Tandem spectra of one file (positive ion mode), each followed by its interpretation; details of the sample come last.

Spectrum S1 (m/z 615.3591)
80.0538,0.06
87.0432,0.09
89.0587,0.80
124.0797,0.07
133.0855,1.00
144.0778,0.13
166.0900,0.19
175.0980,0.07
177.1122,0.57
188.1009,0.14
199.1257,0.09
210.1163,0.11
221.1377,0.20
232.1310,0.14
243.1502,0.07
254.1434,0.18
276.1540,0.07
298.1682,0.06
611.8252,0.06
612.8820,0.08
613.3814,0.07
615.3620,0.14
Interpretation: Composition C28H55O14+; not identified further. Another ion of the same compound would help confirm this. Confidence 0.92. Eluted at 3.7 min.
Peaks:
- 615.3620: C28H55O14+ precursor
- 221.1377: C10H21O5+
- 133.0855: C6H13O3+
- 89.0587: C4H9O2+
- 87.0432: C4H7O2+

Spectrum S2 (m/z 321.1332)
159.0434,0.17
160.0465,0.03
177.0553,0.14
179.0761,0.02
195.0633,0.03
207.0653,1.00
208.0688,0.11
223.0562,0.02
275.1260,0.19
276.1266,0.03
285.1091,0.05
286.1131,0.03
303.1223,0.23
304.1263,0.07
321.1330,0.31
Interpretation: Tentative composition C17H21O6+. Possibly formed in the source. Confidence 0.62. Eluted at 4.4 min.
Peaks:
- 321.1330: C17H21O6+ precursor
- 303.1223: C17H19O5+ (loss of H2O)
- 275.1260: C16H19O4+ (loss of CH2O2)
- 207.0653: C11H11O4+ (loss of C6H10O2)
- 159.0434: C10H7O2+ (loss of C7H14O4)

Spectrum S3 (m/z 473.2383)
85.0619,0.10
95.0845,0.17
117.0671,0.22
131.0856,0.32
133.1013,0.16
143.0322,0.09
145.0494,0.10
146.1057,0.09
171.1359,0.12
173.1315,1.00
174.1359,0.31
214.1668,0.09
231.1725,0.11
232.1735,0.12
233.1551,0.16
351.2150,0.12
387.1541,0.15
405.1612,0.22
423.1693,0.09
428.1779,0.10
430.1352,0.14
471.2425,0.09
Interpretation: Composition C23H37O10+; not identified further. Confidence 0.98. Eluted at 5.1 min.
Peaks:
- 351.2150: C20H31O5+ (loss of C3H6O5)
- 231.1725: C16H23O+
- 173.1315: C13H17+
- 145.0494: C6H9O4+
- 133.1013: C10H13+
- 131.0856: C10H11+
- 95.0845: C7H11+

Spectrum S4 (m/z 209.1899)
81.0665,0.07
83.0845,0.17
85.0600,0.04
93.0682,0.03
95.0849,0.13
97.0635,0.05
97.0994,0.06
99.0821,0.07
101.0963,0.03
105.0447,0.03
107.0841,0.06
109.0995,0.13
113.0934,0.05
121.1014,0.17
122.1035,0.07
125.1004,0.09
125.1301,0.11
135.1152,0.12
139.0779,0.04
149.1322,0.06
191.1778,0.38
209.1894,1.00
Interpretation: Ion C14H25O+, likely [M+H]+ of C14H24O; structure open. Confidence 0.93. Eluted at 5.3 min.
Peaks:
- 209.1894: C14H25O+ precursor
- 191.1778: C14H23+ (loss of H2O)
- 149.1322: C11H17+ (loss of C3H8O)
- 121.1014: C9H13+ (loss of C5H12O)
- 101.0963: C6H13O+ (loss of C8H12)
- 97.0635: C6H9O+ (loss of C8H16)
- 95.0849: C7H11+ (loss of C7H14O)
- 83.0845: C6H11+ (loss of C8H14O)

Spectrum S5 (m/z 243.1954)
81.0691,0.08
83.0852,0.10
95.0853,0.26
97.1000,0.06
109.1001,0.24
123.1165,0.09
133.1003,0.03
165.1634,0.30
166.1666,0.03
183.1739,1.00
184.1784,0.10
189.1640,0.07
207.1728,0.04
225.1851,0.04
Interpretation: Composition C14H27O3+; not identified further. Confidence 1.00. Eluted at 5.9 min.
Possible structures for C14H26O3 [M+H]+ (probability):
- [(Z)-12-hydroxydodec-9-enyl] acetate, CC(=O)OCCCCCCCCC=CCCO 0.15
- other 0.85
Peaks:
- 207.1728: C14H23O+ (loss of 2 H2O)
- 189.1640: C14H21+ (loss of 3 H2O)
- 183.1739: C12H23O+ (loss of C2H4O2)
- 165.1634: C12H21+ (loss of C2H6O3)
- 123.1165: C9H15+ (loss of C5H12O3)
- 109.1001: C8H13+ (loss of C6H14O3)
- 97.1000: C7H13+ (loss of C7H14O3)
- 95.0853: C7H11+ (loss of C7H16O3)
- 83.0852: C6H11+ (loss of C8H16O3)
- 81.0691: C6H9+ (loss of C8H18O3)

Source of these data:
Sample origin: Homo sapiens
Instrument: maXis impact HD
Sample: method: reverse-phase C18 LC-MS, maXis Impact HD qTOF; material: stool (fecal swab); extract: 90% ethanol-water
Title: American Gut Phase 1 - Metabolomics
MassIVE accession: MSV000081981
